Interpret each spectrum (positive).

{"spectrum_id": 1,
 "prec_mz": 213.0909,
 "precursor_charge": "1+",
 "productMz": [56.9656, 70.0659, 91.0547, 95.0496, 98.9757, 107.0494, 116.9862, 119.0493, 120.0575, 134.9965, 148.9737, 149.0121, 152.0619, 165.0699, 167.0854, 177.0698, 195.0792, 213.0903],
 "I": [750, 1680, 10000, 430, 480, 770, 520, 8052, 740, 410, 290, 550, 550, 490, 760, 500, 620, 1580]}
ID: The ion is best explained as C14H13O2+. CE 27.5.
Fragment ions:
  91.0547 C7H7+
  95.0496 C6H7O+
  107.0494 C7H7O+
  119.0493 C8H7O+ loss of C6H6O
  165.0699 C13H9+ loss of CH4O2
  167.0854 C13H11+ loss of CH2O2
  177.0698 C14H9+ loss of 2 H2O
  213.0903 C14H13O2+ (precursor)

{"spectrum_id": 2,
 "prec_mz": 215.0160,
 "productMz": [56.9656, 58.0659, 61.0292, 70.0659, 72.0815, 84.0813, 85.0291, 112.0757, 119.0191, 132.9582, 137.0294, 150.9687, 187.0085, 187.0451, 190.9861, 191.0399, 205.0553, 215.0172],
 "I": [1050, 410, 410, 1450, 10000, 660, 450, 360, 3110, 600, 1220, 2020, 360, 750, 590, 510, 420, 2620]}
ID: No annotation. CE 27.5.

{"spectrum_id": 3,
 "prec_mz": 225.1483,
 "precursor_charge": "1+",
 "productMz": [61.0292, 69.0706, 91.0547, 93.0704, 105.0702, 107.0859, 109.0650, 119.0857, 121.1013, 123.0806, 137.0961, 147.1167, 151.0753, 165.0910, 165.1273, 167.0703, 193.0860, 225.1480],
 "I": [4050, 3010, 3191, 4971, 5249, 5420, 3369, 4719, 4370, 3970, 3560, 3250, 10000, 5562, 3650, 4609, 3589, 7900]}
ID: Likely formula C13H20O3 ([M+H]+, ion C13H21O3+). Estimated probability 0.90. CE 27.5.
Fragment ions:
  61.0292 C2H5O2+
  69.0706 C5H9+
  91.0547 C7H7+
  93.0704 C7H9+
  105.0702 C8H9+
  107.0859 C8H11+
  109.0650 C7H9O+
  119.0857 C9H11+
  121.1013 C9H13+
  123.0806 C8H11O+
  137.0961 C9H13O+ loss of C4H8O2
  147.1167 C11H15+ loss of C2H6O3
  151.0753 C9H11O2+ loss of C4H10O
  165.0910 C10H13O2+ loss of C3H8O
  165.1273 C11H17O+ loss of C2H4O2
  167.0703 C9H11O3+ loss of C4H10
  225.1480 C13H21O3+ (precursor)

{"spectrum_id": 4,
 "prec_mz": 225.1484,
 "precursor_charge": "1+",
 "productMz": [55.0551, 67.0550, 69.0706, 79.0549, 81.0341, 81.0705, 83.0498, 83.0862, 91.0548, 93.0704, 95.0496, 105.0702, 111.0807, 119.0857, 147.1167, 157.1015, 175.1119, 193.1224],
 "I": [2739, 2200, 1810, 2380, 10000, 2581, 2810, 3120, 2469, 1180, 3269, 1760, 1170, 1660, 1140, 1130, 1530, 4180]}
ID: Likely formula C13H20O3 ([M+H]+, ion C13H21O3+). Estimated probability 0.97. CE 27.5.
Ranked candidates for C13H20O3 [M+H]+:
  methyl 8-(furan-2-yl)octanoate, COC(=O)CCCCCCCc1ccco1, p=0.46
  1-(furan-2-yl)-6-methoxy-6-methylheptan-3-one, COC(C)(C)CCC(=O)CCc1ccco1, p=0.04
  none of these, p=0.50
Fragment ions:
  55.0551 C4H7+
  67.0550 C5H7+
  69.0706 C5H9+
  79.0549 C6H7+
  81.0341 C5H5O+
  81.0705 C6H9+
  83.0498 C5H7O+
  83.0862 C6H11+
  91.0548 C7H7+
  93.0704 C7H9+
  95.0496 C6H7O+
  105.0702 C8H9+
  111.0807 C7H11O+
  119.0857 C9H11+
  147.1167 C11H15+ loss of C2H6O3
  157.1015 C12H13+ loss of CH8O3
  175.1119 C12H15O+ loss of CH6O2
  193.1224 C12H17O2+ loss of CH4O

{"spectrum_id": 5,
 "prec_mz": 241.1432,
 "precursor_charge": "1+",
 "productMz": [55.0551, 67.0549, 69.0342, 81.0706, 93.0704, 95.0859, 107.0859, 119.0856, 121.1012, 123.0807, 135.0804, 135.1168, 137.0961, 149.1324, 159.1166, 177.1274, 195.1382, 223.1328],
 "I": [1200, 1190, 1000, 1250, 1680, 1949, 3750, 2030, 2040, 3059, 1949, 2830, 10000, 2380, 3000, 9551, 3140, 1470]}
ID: Likely formula C13H20O4 ([M+H]+, ion C13H21O4+). Estimated probability 0.97. CE 27.5.
Fragment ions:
  55.0551 C4H7+
  67.0549 C5H7+
  69.0342 C4H5O+
  81.0706 C6H9+
  93.0704 C7H9+
  95.0859 C7H11+
  107.0859 C8H11+
  119.0856 C9H11+
  121.1012 C9H13+
  123.0807 C8H11O+
  135.0804 C9H11O+
  135.1168 C10H15+
  137.0961 C9H13O+
  149.1324 C11H17+ loss of C2H4O4
  159.1166 C12H15+ loss of CH6O4
  177.1274 C12H17O+ loss of CH2O2 + H2O
  195.1382 C12H19O2+ loss of CH2O2
  223.1328 C13H19O3+ loss of H2O

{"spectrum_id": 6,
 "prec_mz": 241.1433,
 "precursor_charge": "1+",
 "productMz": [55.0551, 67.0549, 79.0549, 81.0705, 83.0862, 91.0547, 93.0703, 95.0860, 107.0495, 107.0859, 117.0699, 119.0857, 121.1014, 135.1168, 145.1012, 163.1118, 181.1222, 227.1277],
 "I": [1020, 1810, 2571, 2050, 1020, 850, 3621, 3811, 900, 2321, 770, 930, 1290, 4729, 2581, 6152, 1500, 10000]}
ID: Likely formula C13H20O4 ([M+H]+, ion C13H21O4+). Estimated probability 0.98. CE 27.5.
Fragment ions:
  55.0551 C4H7+
  67.0549 C5H7+
  79.0549 C6H7+
  81.0705 C6H9+
  83.0862 C6H11+
  91.0547 C7H7+
  93.0703 C7H9+
  95.0860 C7H11+
  107.0495 C7H7O+
  107.0859 C8H11+
  117.0699 C9H9+
  119.0857 C9H11+
  121.1014 C9H13+
  135.1168 C10H15+
  145.1012 C11H13+ loss of C2H8O4
  163.1118 C11H15O+ loss of C2H6O3
  181.1222 C11H17O2+ loss of C2H4O2
  227.1277 C12H19O4+ loss of CH2

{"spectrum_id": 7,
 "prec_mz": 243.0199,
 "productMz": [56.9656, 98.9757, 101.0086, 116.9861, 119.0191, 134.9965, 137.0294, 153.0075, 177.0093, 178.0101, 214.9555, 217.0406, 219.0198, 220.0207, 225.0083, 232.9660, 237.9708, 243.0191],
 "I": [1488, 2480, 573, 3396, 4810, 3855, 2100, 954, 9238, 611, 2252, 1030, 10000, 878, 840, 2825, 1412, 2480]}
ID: No confident match or formula. CE 27.5.

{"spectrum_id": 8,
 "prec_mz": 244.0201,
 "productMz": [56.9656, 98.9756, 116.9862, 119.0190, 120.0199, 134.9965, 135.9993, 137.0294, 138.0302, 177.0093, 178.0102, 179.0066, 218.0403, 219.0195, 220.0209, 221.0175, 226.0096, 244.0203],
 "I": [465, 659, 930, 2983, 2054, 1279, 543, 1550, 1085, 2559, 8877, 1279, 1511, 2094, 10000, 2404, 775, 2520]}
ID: Unknown. CE 27.5.

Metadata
Organism listed for the study: Vachellia farnesiana
Instrument: Q Exactive
Title: Reference metabolome of Vachellia farnesiana, several tissues, redundant spectra removed
